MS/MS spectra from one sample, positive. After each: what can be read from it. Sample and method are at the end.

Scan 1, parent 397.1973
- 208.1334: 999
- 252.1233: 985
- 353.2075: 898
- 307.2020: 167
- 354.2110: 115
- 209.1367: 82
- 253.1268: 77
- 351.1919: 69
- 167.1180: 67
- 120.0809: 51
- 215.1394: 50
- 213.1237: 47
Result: C19H29N2O7+; most likely C19H28N2O7 as [M+H]+. No structure assigned. Class: Carboxylic acids and derivatives. RT = 3.9 min.
Annotated peaks: 353.2075 C18H29N2O5+ (CO2 lost); 351.1919 C18H27N2O5+ (CH2O2 lost); 307.2020 C17H27N2O3+ (C2H2O4 lost); 252.1233 C13H18NO4+; 215.1394 C10H19N2O3+; 213.1237 C10H17N2O3+; 208.1334 C12H18NO2+; 167.1180 C9H15N2O+

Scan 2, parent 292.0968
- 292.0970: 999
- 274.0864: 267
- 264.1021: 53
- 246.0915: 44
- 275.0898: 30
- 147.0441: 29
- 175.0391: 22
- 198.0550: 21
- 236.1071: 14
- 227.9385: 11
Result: C18H14NO3+; most likely C18H13NO3 as [M+H]+. No structure assigned. RT = 3.9 min.
Annotated peaks: 292.0970 C18H14NO3+ precursor; 274.0864 C18H12NO2+ (H2O lost); 264.1021 C17H14NO2+ (CO lost); 246.0915 C17H12NO+ (CH2O2 lost); 236.1071 C16H14NO+ (C2O2 lost); 198.0550 C12H8NO2+ (C6H6O lost); 175.0391 C10H7O3+; 147.0441 C9H7O2+

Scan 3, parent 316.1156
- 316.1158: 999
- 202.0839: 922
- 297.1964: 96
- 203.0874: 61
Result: C15H19NNaO5+; most likely C15H19NO5 as [M+Na]+. No structure assigned. RT = 4.0 min.
Annotated peaks: 316.1158 C15H19NNaO5+ precursor; 202.0839 C10H13NNaO2+

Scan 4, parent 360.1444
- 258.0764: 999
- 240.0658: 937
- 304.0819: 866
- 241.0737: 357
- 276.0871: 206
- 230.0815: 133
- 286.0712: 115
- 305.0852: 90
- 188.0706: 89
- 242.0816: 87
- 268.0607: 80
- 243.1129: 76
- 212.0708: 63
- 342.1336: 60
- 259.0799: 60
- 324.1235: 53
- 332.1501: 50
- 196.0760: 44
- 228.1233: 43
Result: C19H22NO6+; most likely C19H21NO6 as [M+H]+. No structure assigned. RT = 4.2 min.
Annotated peaks: 342.1336 C19H20NO5+ (H2O lost); 332.1501 C18H22NO5+ (CO lost); 324.1235 C19H18NO4+ (2 H2O lost); 304.0819 C15H14NO6+ (C4H8 lost); 286.0712 C15H12NO5+ (C4H10O lost); 276.0871 C14H14NO5+ (C5H8O lost); 258.0764 C14H12NO4+; 242.0816 C14H12NO3+; 241.0737 C14H11NO3+•; 240.0658 C14H10NO3+; 230.0815 C13H12NO3+; 228.1233 C11H18NO4+; 212.0708 C13H10NO2+; 196.0760 C13H10NO+; 188.0706 C11H10NO2+

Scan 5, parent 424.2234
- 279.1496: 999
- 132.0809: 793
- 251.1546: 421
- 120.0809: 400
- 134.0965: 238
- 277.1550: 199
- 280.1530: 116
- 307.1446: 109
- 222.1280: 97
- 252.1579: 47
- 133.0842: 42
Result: C24H30N3O4+; most likely C24H29N3O4 as [M+H]+. No structure assigned. Class: Carboxylic acids and derivatives. RT = 4.3 min.
Annotated peaks: 307.1446 C19H19N2O2+; 279.1496 C18H19N2O+; 277.1550 C15H21N2O3+; 251.1546 C17H19N2+; 222.1280 C16H16N+; 134.0965 C9H12N+; 132.0809 C9H10N+

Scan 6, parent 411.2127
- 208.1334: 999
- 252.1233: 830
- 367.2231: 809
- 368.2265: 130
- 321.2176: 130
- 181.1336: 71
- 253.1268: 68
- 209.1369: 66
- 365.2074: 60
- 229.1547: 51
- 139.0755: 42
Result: C20H31N2O7+; most likely C20H30N2O7 as [M+H]+. No structure assigned. Class: Carboxylic acids and derivatives. RT = 4.4 min.
Annotated peaks: 367.2231 C19H31N2O5+ (CO2 lost); 365.2074 C19H29N2O5+ (CH2O2 lost); 321.2176 C18H29N2O3+ (C2H2O4 lost); 252.1233 C13H18NO4+; 229.1547 C11H21N2O3+; 208.1334 C12H18NO2+; 181.1336 C10H17N2O+; 139.0755 C8H11O2+

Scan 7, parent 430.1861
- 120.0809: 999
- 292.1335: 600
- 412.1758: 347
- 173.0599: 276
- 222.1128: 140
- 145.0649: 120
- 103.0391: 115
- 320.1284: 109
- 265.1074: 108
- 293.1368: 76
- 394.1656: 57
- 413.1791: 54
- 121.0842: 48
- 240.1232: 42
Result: C23H28NO7+; most likely C23H27NO7 as [M+H]+. No structure assigned. Class: Carboxylic acids and derivatives. RT = 4.4 min.
Annotated peaks: 412.1758 C23H26NO6+ (H2O lost); 394.1656 C23H24NO5+ (2 H2O lost); 320.1284 C20H18NO3+; 292.1335 C19H18NO2+; 265.1074 C14H17O5+; 240.1232 C12H18NO4+; 222.1128 C12H16NO3+; 173.0599 C11H9O2+; 145.0649 C10H9O+; 103.0391 C4H7O3+

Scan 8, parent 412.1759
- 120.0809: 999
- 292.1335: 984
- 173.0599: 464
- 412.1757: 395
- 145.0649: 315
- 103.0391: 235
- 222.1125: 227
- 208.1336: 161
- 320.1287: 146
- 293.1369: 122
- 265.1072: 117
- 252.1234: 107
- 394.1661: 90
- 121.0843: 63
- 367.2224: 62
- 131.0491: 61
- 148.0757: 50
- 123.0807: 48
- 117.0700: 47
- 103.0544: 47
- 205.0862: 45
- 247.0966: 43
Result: Composition C23H26NO6+; not identified further. RT = 4.5 min.
Annotated peaks: 412.1757 C23H26NO6+ precursor; 394.1661 C23H24NO5+ (H2O lost); 320.1287 C20H18NO3+ (C3H8O3 lost); 292.1335 C19H18NO2+; 265.1072 C14H17O5+; 252.1234 C13H18NO4+; 247.0966 C14H15O4+; 222.1125 C12H16NO3+; 208.1336 C12H18NO2+; 205.0862 C12H13O3+; 173.0599 C11H9O2+; 148.0757 C9H10NO+; 145.0649 C10H9O+; 131.0491 C9H7O+; 123.0807 C8H11O+; 117.0700 C9H9+; 103.0544 C8H7+; 103.0391 C4H7O3+

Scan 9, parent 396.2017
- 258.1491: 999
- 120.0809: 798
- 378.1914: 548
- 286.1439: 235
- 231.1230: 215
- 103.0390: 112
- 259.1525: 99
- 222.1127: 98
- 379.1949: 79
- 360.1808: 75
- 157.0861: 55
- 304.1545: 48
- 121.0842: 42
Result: C20H30NO7+; most likely C20H29NO7 as [M+H]+. No structure assigned. Class: Carboxylic acids and derivatives. RT = 4.5 min.
Annotated peaks: 378.1914 C20H28NO6+ (H2O lost); 360.1808 C20H26NO5+ (2 H2O lost); 304.1545 C17H22NO4+ (C3H8O3 lost); 286.1439 C17H20NO3+; 258.1491 C16H20NO2+; 231.1230 C11H19O5+; 222.1127 C12H16NO3+; 157.0861 C8H13O3+; 103.0390 C4H7O3+

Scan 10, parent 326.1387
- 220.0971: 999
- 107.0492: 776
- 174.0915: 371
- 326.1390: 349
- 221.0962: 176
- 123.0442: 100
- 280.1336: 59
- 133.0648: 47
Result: C19H20NO4+; most likely C19H19NO4 as [M+H]+. No structure assigned. RT = 4.7 min.
Annotated peaks: 326.1390 C19H20NO4+ precursor; 280.1336 C18H18NO2+ (CH2O2 lost); 221.0962 C16H13O+; 220.0971 C12H14NO3+; 174.0915 C11H12NO+; 133.0648 C9H9O+; 123.0442 C7H7O2+; 107.0492 C7H7O+

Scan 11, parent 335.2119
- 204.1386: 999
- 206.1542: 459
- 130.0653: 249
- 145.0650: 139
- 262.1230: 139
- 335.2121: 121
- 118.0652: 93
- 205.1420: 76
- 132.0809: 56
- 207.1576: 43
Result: Tentative composition C22H27N2O+. RT = 4.8 min.
Annotated peaks: 335.2121 C22H27N2O+ precursor; 262.1230 C18H16NO+ (C4H11N lost); 206.1542 C13H20NO+; 204.1386 C13H18NO+; 145.0650 C10H9O+; 132.0809 C9H10N+; 130.0653 C9H8N+; 118.0652 C8H8N+
Possible structures for C22H26N2O [M+H]+ (probability): 3-[2-[4-(3-methylphenoxy)piperidin-1-yl]ethyl]-1H-indole, Cc1cccc(OC2CCN(CCc3c[nH]c4ccccc34)CC2)c1 0.11; CCc1cc2c(cc1OC)CCN(C)C2Cc1c[nH]c2ccccc12 0.05; other 0.84

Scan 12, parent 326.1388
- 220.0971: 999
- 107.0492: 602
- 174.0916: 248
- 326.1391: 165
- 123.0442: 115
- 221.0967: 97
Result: C19H20NO4+; most likely C19H19NO4 as [M+H]+. No structure assigned. RT = 5.0 min.
Annotated peaks: 326.1391 C19H20NO4+ precursor; 221.0967 C16H13O+; 220.0971 C12H14NO3+; 174.0916 C11H12NO+; 123.0442 C7H7O2+; 107.0492 C7H7O+

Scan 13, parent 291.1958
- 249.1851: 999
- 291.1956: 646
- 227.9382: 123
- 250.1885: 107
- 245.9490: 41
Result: Composition C18H27O3+; not identified further. RT = 7.1 min.
Annotated peaks: 291.1956 C18H27O3+ precursor; 249.1851 C16H25O2+ (C2H2O lost)

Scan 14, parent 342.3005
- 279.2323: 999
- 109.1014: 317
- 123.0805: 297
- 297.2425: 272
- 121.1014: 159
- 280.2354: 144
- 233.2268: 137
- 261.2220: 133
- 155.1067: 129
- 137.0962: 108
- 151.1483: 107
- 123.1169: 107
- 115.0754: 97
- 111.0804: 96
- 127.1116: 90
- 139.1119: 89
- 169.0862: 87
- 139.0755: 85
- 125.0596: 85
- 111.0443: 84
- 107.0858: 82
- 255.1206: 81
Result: C20H40NO3+; most likely C20H36O3 as [M+NH4]+. No structure assigned. RT = 7.3 min.
Annotated peaks: 297.2425 C18H33O3+ (C2H7N lost); 279.2323 C18H31O2+ (C2H9NO lost); 261.2220 C18H29O+ (C2H11NO2 lost); 233.2268 C17H29+; 169.0862 C9H13O3+; 155.1067 C9H15O2+; 151.1483 C11H19+; 139.1119 C9H15O+; 139.0755 C8H11O2+; 137.0962 C9H13O+; 127.1116 C8H15O+; 125.0596 C7H9O2+; 123.1169 C9H15+; 123.0805 C8H11O+; 121.1014 C9H13+; 115.0754 C6H11O2+; 111.0804 C7H11O+; 111.0443 C6H7O2+; 109.1014 C8H13+; 107.0858 C8H11+

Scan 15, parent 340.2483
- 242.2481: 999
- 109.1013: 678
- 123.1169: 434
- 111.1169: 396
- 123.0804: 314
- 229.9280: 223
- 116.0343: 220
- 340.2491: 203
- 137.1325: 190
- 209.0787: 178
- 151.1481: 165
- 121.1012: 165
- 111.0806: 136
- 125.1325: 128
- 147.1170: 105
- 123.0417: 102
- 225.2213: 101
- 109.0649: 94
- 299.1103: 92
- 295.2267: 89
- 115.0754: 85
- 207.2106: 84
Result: Composition C19H34NO4+; not identified further. RT = 7.3 min.
Annotated peaks: 340.2491 C19H34NO4+ precursor; 295.2267 C18H31O3+ (CH3NO lost); 242.2481 C15H32NO+ (C4H2O3 lost); 225.2213 C15H29O+; 207.2106 C15H27+; 151.1481 C11H19+; 147.1170 C11H15+; 137.1325 C10H17+; 125.1325 C9H17+; 123.1169 C9H15+; 123.0804 C8H11O+; 121.1012 C9H13+; 116.0343 C4H6NO3+; 115.0754 C6H11O2+; 111.1169 C8H15+; 111.0806 C7H11O+; 109.1013 C8H13+; 109.0649 C7H9O+

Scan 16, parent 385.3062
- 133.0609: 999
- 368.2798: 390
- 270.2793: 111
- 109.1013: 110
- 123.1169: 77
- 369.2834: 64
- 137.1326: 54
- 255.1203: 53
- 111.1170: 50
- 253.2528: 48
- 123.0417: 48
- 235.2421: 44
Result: C21H41N2O4+; most likely C21H40N2O4 as [M+H]+. No structure assigned. Class: Carboxylic acids and derivatives. RT = 7.8 min.
Annotated peaks: 368.2798 C21H38NO4+ (NH3 lost); 270.2793 C17H36NO+; 253.2528 C17H33O+; 235.2421 C17H31+; 137.1326 C10H17+; 133.0609 C4H9N2O3+; 123.1169 C9H15+; 111.1170 C8H15+; 109.1013 C8H13+

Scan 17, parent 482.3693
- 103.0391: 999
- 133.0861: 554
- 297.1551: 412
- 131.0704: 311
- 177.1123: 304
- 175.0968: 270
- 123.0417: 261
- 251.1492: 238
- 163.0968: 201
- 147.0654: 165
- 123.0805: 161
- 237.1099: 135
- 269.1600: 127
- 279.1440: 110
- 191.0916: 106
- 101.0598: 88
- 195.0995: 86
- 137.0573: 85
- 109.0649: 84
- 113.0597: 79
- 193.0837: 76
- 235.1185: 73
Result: C24H52NO8+; most likely C24H48O8 as [M+NH4]+. No structure assigned. RT = 7.8 min.
Annotated peaks: 297.1551 C12H25O8+; 269.1600 C11H25O7+; 251.1492 C11H23O6+; 235.1185 C10H19O6+; 191.0916 C8H15O5+; 177.1123 C8H17O4+; 175.0968 C8H15O4+; 163.0968 C7H15O4+; 147.0654 C6H11O4+; 133.0861 C6H13O3+; 131.0704 C6H11O3+; 123.0805 C8H11O+; 113.0597 C6H9O2+; 109.0649 C7H9O+; 103.0391 C4H7O3+; 101.0598 C5H9O2+

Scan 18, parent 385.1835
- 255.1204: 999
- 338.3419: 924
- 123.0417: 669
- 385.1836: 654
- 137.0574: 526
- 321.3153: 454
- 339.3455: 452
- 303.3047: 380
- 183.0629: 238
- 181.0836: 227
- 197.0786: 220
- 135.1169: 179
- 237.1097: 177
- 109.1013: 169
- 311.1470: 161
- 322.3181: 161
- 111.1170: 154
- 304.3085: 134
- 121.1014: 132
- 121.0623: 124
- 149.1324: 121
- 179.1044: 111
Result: C17H30NaO8+; most likely C17H30O8 as [M+Na]+. No structure assigned. RT = 8.5 min.
Annotated peaks: 385.1836 C17H30NaO8+ precursor; 311.1470 C14H24NaO6+ (C3H6O2 lost); 255.1204 C11H20NaO5+; 237.1097 C11H18NaO4+; 197.0786 C8H14NaO4+; 183.0629 C7H12NaO4+; 181.0836 C8H14NaO3+; 179.1044 C9H16NaO2+; 149.1324 C11H17+; 137.0574 C6H10NaO2+; 135.1169 C10H15+; 123.0417 C5H8NaO2+; 121.1014 C9H13+; 121.0623 C6H10NaO+; 111.1170 C8H15+; 109.1013 C8H13+

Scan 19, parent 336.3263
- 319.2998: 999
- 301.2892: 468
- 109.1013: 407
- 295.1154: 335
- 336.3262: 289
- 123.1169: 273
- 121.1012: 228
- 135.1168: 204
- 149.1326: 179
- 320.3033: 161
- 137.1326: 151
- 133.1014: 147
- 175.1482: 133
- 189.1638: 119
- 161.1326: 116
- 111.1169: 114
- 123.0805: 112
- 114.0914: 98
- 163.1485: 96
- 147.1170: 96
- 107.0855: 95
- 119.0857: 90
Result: Composition C22H42NO+; not identified further. RT = 8.6 min.
Annotated peaks: 336.3262 C22H42NO+ precursor; 319.2998 C22H39O+ (NH3 lost); 301.2892 C22H37+ (H2O + NH3 lost); 175.1482 C13H19+; 163.1485 C12H19+; 161.1326 C12H17+; 149.1326 C11H17+; 147.1170 C11H15+; 137.1326 C10H17+; 135.1168 C10H15+; 133.1014 C10H13+; 123.1169 C9H15+; 123.0805 C8H11O+; 121.1012 C9H13+; 119.0857 C9H11+; 114.0914 C6H12NO+; 111.1169 C8H15+; 109.1013 C8H13+; 107.0855 C8H11+

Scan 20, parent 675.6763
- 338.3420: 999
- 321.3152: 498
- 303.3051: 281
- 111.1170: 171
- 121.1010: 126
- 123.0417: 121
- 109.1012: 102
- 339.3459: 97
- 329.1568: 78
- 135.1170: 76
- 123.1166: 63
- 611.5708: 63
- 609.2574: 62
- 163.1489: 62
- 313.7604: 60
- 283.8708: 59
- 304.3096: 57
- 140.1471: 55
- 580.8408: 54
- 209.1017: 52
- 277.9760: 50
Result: Composition C44H87N2O2+; not identified further. RT = 8.9 min.
Annotated peaks: 338.3420 C22H44NO+; 321.3152 C22H41O+; 303.3051 C22H39+; 163.1489 C12H19+; 135.1170 C10H15+; 123.1166 C9H15+; 121.1010 C9H13+; 111.1170 C8H15+; 109.1012 C8H13+

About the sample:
Organism: Lysinibacillus sp. YR326
Mass spectrometer: Q Exactive
Method: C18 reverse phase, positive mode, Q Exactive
Strain: Lysinibacillus sp. YR326
Medium: R2A
Material: culture supernatant
Extract: methanol-water (1:1)
Dataset: Populus trees 153 microbial isolates
